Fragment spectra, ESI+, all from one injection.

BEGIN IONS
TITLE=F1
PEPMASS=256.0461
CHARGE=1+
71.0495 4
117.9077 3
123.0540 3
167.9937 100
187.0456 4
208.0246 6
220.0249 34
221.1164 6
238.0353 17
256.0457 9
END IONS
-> Ion C11H14NO2S2+, likely [M+H]+ of C11H13NO2S2; structure open. Eluted at 3.6 min.
Candidates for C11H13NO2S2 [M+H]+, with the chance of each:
CC(O)(CO)CSc1nc2ccccc2s1 (in silico): 0.15
CC(CO)(CO)N=c1ssc2ccccc12: 0.14
CC(CO)(CO)n1sc2ccccc2c1=S: 0.09
something else: 0.62
Fragment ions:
256.0457 = C11H14NO2S2+ precursor
238.0353 = C11H12NOS2+ (loss of H2O)
220.0249 = C11H10NS2+ (loss of 2 H2O)
167.9937 = C7H6NS2+ (loss of C4H8O2)

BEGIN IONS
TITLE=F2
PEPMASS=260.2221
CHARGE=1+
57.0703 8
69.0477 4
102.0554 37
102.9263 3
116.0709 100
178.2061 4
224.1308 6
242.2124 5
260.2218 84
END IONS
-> Ion C14H30NO3+, likely [M+H]+ of C14H29NO3; structure open. Eluted at 3.7 min.
Fragment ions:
260.2218 = C14H30NO3+ precursor
242.2124 = C14H28NO2+ (loss of H2O)
116.0709 = C5H10NO2+
102.0554 = C4H8NO2+
57.0703 = C4H9+

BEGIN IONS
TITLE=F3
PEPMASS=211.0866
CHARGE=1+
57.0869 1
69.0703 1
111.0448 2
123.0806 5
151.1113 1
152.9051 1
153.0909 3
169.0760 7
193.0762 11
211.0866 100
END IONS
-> Ion C13H11N2O+, likely [M+H]+ of C13H10N2O; structure open. Eluted at 4.1 min.
Candidates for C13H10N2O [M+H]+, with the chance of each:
1-acetyl beta carboline, CC(=O)c1nccc2c1[nH]c1ccccc12: 0.43
something else: 0.57
Fragment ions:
211.0866 = C13H11N2O+ precursor
193.0762 = C13H9N2+ (loss of H2O)
169.0760 = C11H9N2+ (loss of C2H2O)

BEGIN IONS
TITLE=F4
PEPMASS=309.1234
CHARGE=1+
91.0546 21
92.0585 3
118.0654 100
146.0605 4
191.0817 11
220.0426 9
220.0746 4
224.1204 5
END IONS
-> Ion C18H17N2O3+, likely [M+H]+ of C18H16N2O3; structure open. Eluted at 4.1 min.
Fragment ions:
191.0817 = C10H11N2O2+
146.0605 = C9H8NO+
118.0654 = C8H8N+
91.0546 = C7H7+

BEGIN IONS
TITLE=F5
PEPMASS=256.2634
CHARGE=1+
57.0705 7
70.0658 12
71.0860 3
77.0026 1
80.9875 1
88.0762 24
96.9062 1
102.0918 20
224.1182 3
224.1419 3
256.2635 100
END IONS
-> Ion formula C16H34NO+; adduct and structure open. Eluted at 4.2 min.
Fragment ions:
256.2635 = C16H34NO+ precursor
102.0918 = C5H12NO+
88.0762 = C4H10NO+
71.0860 = C5H11+
70.0658 = C4H8N+
57.0705 = C4H9+

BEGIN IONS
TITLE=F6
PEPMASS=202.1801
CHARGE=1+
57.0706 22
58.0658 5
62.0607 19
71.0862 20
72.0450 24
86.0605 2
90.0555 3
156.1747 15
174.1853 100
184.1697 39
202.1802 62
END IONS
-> Ion C11H24NO2+, likely [M+H]+ of C11H23NO2; structure open. Eluted at 4.2 min.
Candidates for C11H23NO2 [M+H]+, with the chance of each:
CCCCCCCCN(C=O)CCO (in silico): 0.19
something else: 0.81
Fragment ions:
202.1802 = C11H24NO2+ precursor
184.1697 = C11H22NO+ (loss of H2O)
174.1853 = C10H24NO+ (loss of CO)
156.1747 = C10H22N+ (loss of CH2O2)
72.0450 = C3H6NO+
71.0862 = C5H11+
62.0607 = C2H8NO+
58.0658 = C3H8N+
57.0706 = C4H9+

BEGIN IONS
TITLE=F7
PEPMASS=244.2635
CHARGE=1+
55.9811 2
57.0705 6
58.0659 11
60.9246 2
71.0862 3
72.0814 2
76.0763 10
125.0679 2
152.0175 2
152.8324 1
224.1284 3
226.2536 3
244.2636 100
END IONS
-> Ion C15H34NO+, likely [M+H]+ of C15H33NO; structure open. Eluted at 4.3 min.
Candidates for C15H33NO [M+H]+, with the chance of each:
2-[dodecyl(methyl)amino]ethanol, CCCCCCCCCCCCN(C)CCO: 0.16
something else: 0.84
Fragment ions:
244.2636 = C15H34NO+ precursor
226.2536 = C15H32N+ (loss of H2O)
76.0763 = C3H10NO+
72.0814 = C4H10N+
71.0862 = C5H11+
58.0659 = C3H8N+
57.0705 = C4H9+

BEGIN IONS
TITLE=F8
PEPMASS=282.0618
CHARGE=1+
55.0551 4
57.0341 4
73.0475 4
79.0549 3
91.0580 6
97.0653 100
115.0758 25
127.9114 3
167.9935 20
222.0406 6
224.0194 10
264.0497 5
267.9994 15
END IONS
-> Ion C13H16NO2S2+, likely [M+H]+ of C13H15NO2S2; structure open. Likely class: Benzothiazoles. Eluted at 4.4 min.
Candidates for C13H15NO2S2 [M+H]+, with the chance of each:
CC(=O)CC(O)CCSc1nc2ccccc2s1 (in silico): 0.07
CC(=O)CC(C)(O)CSc1nc2ccccc2s1 (in silico): 0.05
something else: 0.88
Fragment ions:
222.0406 = C11H12NS2+ (loss of C2H4O2)
167.9935 = C7H6NS2+
115.0758 = C6H11O2+
97.0653 = C6H9O+
91.0580 = C4H11S+
57.0341 = C3H5O+

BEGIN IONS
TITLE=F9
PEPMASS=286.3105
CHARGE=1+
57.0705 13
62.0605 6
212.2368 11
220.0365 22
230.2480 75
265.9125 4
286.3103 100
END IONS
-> Ion C18H40NO+, likely [M+H]+ of C18H39NO; structure open. Eluted at 4.6 min.
Fragment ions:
286.3103 = C18H40NO+ precursor
230.2480 = C14H32NO+ (loss of C4H8)
62.0605 = C2H8NO+
57.0705 = C4H9+

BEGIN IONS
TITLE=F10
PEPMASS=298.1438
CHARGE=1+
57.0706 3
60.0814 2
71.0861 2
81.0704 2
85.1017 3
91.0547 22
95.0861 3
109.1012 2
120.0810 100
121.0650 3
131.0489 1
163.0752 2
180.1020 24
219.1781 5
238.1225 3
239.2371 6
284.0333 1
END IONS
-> Ion C18H20NO3+, likely [M+H]+ of C18H19NO3; structure open. Likely class: Carboxylic acids and derivatives. Eluted at 4.7 min.
Candidates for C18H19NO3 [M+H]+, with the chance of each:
methyl 3-phenyl-2-[(2-phenylacetyl)amino]propanoate, COC(=O)C(Cc1ccccc1)NC(=O)Cc1ccccc1 (in silico): 0.20
something else: 0.80
Fragment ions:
180.1020 = C10H14NO2+
120.0810 = C8H10N+
91.0547 = C7H7+

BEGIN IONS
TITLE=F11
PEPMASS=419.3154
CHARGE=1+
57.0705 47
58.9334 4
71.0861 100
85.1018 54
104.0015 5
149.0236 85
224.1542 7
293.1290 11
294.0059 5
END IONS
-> Ion formula C26H43O4+; adduct and structure open. Likely class: Benzene and substituted derivatives. Eluted at 4.8 min.
Fragment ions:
149.0236 = C8H5O3+
85.1018 = C6H13+
71.0861 = C5H11+
57.0705 = C4H9+

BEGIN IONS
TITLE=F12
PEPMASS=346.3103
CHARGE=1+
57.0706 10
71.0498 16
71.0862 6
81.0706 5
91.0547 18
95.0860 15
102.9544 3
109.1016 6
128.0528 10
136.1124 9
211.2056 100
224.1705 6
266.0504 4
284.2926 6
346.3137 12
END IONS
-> Ion C23H40NO+, likely [M]+ of C23H40NO; structure open. Likely class: Benzene and substituted derivatives. Eluted at 4.9 min.
Candidates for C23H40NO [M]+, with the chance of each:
CCCCCCCCCCC(=O)CCC[N+](C)(C)Cc1ccccc1 (in silico): 0.17
something else: 0.83
Fragment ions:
346.3137 = C23H40NO+ precursor
211.2056 = C14H27O+
136.1124 = C9H14N+
109.1016 = C8H13+
95.0860 = C7H11+
91.0547 = C7H7+
81.0706 = C6H9+
71.0862 = C5H11+
71.0498 = C4H7O+
57.0706 = C4H9+

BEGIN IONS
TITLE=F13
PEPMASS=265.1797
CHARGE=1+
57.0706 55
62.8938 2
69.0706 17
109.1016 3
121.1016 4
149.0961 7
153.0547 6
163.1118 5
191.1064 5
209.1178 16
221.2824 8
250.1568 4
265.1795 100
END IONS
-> Ion C16H25O3+, likely [M+H]+ of C16H24O3; structure open. Eluted at 4.9 min.
Fragment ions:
265.1795 = C16H25O3+ precursor
209.1178 = C12H17O3+ (loss of C4H8)
191.1064 = C12H15O2+ (loss of C4H10O)
163.1118 = C11H15O+
153.0547 = C8H9O3+
149.0961 = C10H13O+
121.1016 = C9H13+
109.1016 = C8H13+
69.0706 = C5H9+
57.0706 = C4H9+

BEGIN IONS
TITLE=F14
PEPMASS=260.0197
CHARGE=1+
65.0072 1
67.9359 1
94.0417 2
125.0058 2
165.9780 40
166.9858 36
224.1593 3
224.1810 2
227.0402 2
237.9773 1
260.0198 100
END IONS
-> Ion C13H10NOS2+, likely [M+H]+ of C13H9NOS2; structure open. Likely class: Benzothiazoles. Eluted at 5.0 min.
Candidates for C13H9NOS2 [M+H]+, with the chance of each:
4-(1,3-benzothiazol-2-ylsulfanyl)phenol, Oc1ccc(Sc2nc3ccccc3s2)cc1: 0.31
2-(1,3-benzothiazol-2-ylsulfanyl)phenol, Oc1ccccc1Sc1nc2ccccc2s1: 0.05
something else: 0.64
Fragment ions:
260.0198 = C13H10NOS2+ precursor
166.9858 = C7H5NS2+•
165.9780 = C7H4NS2+ (loss of C6H6O)
125.0058 = C6H5OS+

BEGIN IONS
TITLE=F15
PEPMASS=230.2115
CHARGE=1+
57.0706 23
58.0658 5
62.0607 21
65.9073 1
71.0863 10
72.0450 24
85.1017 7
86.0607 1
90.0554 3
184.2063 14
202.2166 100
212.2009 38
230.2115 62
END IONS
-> Ion C13H28NO2+, likely [M+H]+ of C13H27NO2; structure open. Eluted at 5.1 min.
Fragment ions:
230.2115 = C13H28NO2+ precursor
212.2009 = C13H26NO+ (loss of H2O)
202.2166 = C12H28NO+ (loss of CO)
184.2063 = C12H26N+ (loss of CH2O2)
85.1017 = C6H13+
72.0450 = C3H6NO+
71.0863 = C5H11+
62.0607 = C2H8NO+
58.0658 = C3H8N+
57.0706 = C4H9+

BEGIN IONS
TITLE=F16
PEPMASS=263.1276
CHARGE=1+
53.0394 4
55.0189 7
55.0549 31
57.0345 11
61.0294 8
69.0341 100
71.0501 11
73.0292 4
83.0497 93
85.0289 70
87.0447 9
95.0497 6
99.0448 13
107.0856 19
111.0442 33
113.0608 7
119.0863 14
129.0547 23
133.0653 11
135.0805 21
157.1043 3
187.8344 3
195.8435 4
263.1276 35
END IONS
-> Ion formula C15H19O4+; adduct and structure open. Eluted at 5.2 min.
Fragment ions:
263.1276 = C15H19O4+ precursor
135.0805 = C9H11O+
133.0653 = C9H9O+
129.0547 = C6H9O3+
119.0863 = C9H11+
113.0608 = C6H9O2+
111.0442 = C6H7O2+
107.0856 = C8H11+
99.0448 = C5H7O2+
95.0497 = C6H7O+
87.0447 = C4H7O2+
85.0289 = C4H5O2+
83.0497 = C5H7O+
73.0292 = C3H5O2+
71.0501 = C4H7O+
69.0341 = C4H5O+
61.0294 = C2H5O2+
57.0345 = C3H5O+
55.0549 = C4H7+
55.0189 = C3H3O+
53.0394 = C4H5+

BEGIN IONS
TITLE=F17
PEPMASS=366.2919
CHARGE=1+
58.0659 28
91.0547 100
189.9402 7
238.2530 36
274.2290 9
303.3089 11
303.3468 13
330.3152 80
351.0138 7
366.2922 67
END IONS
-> Ion C23H41ClN+, likely [M+H]+ of C23H40ClN; structure open. Likely class: Benzene and substituted derivatives. Eluted at 5.3 min.
Fragment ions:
366.2922 = C23H41ClN+ precursor
238.2530 = C16H32N+
91.0547 = C7H7+
58.0659 = C3H8N+

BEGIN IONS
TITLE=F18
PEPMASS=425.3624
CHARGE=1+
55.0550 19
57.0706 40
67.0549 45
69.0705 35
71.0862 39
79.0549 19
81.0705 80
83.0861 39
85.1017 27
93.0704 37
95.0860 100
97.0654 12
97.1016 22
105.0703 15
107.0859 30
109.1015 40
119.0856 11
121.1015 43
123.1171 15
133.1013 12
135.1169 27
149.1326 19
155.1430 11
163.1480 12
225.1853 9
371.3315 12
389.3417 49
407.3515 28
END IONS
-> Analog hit: MG 24:1 | [M+H]+ | delta -16.0313 | -CH4. Ion C26H49O4+, neutral C26H48O4. The formula is firmer than the structure. Eluted at 5.5 min.
Fragment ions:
163.1480 = C12H19+
149.1326 = C11H17+
135.1169 = C10H15+
133.1013 = C10H13+
123.1171 = C9H15+
121.1015 = C9H13+
119.0856 = C9H11+
109.1015 = C8H13+
107.0859 = C8H11+
105.0703 = C8H9+
97.1016 = C7H13+
97.0654 = C6H9O+
95.0860 = C7H11+
93.0704 = C7H9+
85.1017 = C6H13+
83.0861 = C6H11+
81.0705 = C6H9+
79.0549 = C6H7+
71.0862 = C5H11+
69.0705 = C5H9+
67.0549 = C5H7+
57.0706 = C4H9+
55.0550 = C4H7+

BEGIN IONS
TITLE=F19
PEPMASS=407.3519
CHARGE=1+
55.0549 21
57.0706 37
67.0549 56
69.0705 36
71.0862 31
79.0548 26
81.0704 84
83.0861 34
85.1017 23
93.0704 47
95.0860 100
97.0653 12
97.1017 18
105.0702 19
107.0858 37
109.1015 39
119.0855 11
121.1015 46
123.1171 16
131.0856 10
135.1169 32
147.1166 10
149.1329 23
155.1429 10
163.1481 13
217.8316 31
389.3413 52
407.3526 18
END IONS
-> Ion formula C26H47O3+; adduct and structure open. Eluted at 5.5 min.
Fragment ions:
407.3526 = C26H47O3+ precursor
163.1481 = C12H19+
155.1429 = C10H19O+
149.1329 = C11H17+
147.1166 = C11H15+
135.1169 = C10H15+
131.0856 = C10H11+
123.1171 = C9H15+
121.1015 = C9H13+
119.0855 = C9H11+
109.1015 = C8H13+
107.0858 = C8H11+
105.0702 = C8H9+
97.1017 = C7H13+
97.0653 = C6H9O+
95.0860 = C7H11+
93.0704 = C7H9+
85.1017 = C6H13+
83.0861 = C6H11+
81.0704 = C6H9+
79.0548 = C6H7+
71.0862 = C5H11+
69.0705 = C5H9+
67.0549 = C5H7+
57.0706 = C4H9+
55.0549 = C4H7+

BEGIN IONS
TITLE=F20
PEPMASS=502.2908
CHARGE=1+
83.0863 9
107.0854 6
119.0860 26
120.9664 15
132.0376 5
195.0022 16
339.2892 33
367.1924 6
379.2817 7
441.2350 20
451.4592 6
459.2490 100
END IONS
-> Ion C23H46NNaO7P+, likely [M+Na]+ of C23H46NO7P; structure open. Likely class: Glycerophospholipids. Eluted at 5.6 min.
Fragment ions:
459.2490 = C21H41NaO7P+ (loss of C2H5N)
119.0860 = C9H11+
107.0854 = C8H11+
83.0863 = C6H11+

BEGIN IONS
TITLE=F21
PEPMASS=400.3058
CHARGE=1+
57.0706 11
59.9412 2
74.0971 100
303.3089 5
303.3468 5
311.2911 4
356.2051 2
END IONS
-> Ion formula C22H42NO5+; adduct and structure open. Eluted at 5.7 min.
Fragment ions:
74.0971 = C4H12N+
57.0706 = C4H9+

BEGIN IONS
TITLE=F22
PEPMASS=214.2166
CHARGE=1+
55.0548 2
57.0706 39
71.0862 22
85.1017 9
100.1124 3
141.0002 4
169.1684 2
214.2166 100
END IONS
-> Ion formula C13H28NO+; adduct and structure open. Eluted at 5.8 min.
Fragment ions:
214.2166 = C13H28NO+ precursor
100.1124 = C6H14N+
85.1017 = C6H13+
71.0862 = C5H11+
57.0706 = C4H9+

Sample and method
Organisms in the study include: Botrytis cinerea, Bacillus subtilis
MS platform: Q Exactive HF
Method: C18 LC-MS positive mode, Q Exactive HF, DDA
Data set: Botrytis-Bacillus - Interaction
Accession: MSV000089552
